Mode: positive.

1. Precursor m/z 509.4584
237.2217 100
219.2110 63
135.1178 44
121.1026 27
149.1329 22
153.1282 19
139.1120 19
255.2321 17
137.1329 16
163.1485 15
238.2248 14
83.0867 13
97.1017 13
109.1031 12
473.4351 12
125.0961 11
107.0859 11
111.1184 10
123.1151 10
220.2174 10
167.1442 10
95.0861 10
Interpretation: Level 3: related to *OC(CC=CCCCCCCCC(=O)O)CCCCCC with * = one 16:1 acyl chain, with -C2H2 (-26.0157 Da). Likely C32H60O4, observed as [M+H]+. Treat the relationship as a lead only. Observed at 501 s.
Fragment ions: m/z 121.1026 C9H13+; m/z 125.0961 C8H13O+; m/z 135.1178 C10H15+; m/z 137.1329 C10H17+; m/z 139.1120 C9H15O+; m/z 149.1329 C11H17+; m/z 153.1282 C10H17O+; m/z 163.1485 C12H19+; m/z 167.1442 C11H19O+; m/z 219.2110 C16H27+; m/z 237.2217 C16H29O+; m/z 255.2321 C16H31O2+

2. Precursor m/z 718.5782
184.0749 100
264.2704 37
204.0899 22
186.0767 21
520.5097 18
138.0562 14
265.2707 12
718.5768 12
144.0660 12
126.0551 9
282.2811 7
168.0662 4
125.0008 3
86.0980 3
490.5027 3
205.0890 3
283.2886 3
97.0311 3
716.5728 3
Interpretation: [M+H]+ of PC O-32:1, C40H80NO7P (rule-based lipid annotation). Only the total of carbons and double bonds is known. Observed at 556 s.
Fragment ions: m/z 126.0551 C6H8NO2+; m/z 138.0562 C7H8NO2+; m/z 144.0660 C6H10NO3+; m/z 184.0749 C5H15NO4P+; m/z 264.2704 C18H34N+; m/z 282.2811 C18H36NO+; m/z 520.5097 C34H66NO2+

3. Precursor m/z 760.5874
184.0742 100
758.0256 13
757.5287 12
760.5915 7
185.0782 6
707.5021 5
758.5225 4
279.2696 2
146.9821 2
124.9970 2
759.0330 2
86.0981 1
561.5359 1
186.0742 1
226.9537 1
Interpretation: Lipid PC 34:1 (C42H82NO8P, [M+H]+); chains and positions are not fixed. (p = 0.97). Observed at 586 s.
Fragment ions: m/z 184.0742 C5H15NO4P+; m/z 760.5915 precursor

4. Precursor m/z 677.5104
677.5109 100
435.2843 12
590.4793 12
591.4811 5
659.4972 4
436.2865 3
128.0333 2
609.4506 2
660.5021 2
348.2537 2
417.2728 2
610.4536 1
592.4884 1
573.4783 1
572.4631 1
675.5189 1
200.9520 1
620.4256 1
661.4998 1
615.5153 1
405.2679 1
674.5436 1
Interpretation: C37H70N2NaO7+; most likely C37H70N2O7 as [M+Na]+. No structure assigned. Likely class: Carboxylic acids and derivatives. (p = 0.98). Observed at 647 s.
Fragment ions: m/z 128.0333 C3H7NNaO3+; m/z 417.2728 C22H38N2NaO4+; m/z 435.2843 C22H40N2NaO5+; m/z 659.4972 C37H68N2NaO6+ (loss of H2O); m/z 677.5109 precursor
Structure candidates for C37H70N2O7 [M+Na]+, most likely first: CC(C)CCCCCCCCCCCC(=O)OC(CCCCCCCCCCCC(C)C)CC(=O)NCC(=O)NC(CO)C(=O)O 48%; NAGlySer 15:0/17:0, CCCCCCCCCCCCCCC(=O)OC(CCCCCCCC)CCCCCCCC(=O)NCC(=O)NC(CO)C(=O)O 7%; CCCC(C)CCCCCCCCCC(CC(=O)NCC(=O)NC(CO)C(=O)O)OC(=O)CCCCCCCCCCCC(C)C 5%; other 40%

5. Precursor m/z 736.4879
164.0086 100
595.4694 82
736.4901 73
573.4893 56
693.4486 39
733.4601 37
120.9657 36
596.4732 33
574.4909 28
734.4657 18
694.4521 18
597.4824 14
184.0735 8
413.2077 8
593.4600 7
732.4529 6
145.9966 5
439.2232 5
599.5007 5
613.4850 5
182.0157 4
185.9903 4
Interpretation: Composition C39H72NNaO8P+; not identified further. (p = 0.93). Observed at 787 s.
Fragment ions: m/z 164.0086 C2H8NNaO4P+; m/z 413.2077 C19H35NaO6P+; m/z 439.2232 C21H37NaO6P+; m/z 693.4486 C37H67NaO8P+ (loss of C2H5N); m/z 736.4901 precursor

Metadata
Source given for the study: food metagenome
Instrument: maXis
This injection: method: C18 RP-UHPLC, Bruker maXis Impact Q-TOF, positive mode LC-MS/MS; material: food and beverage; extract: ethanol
Project: Global Foodomics dataset 3500
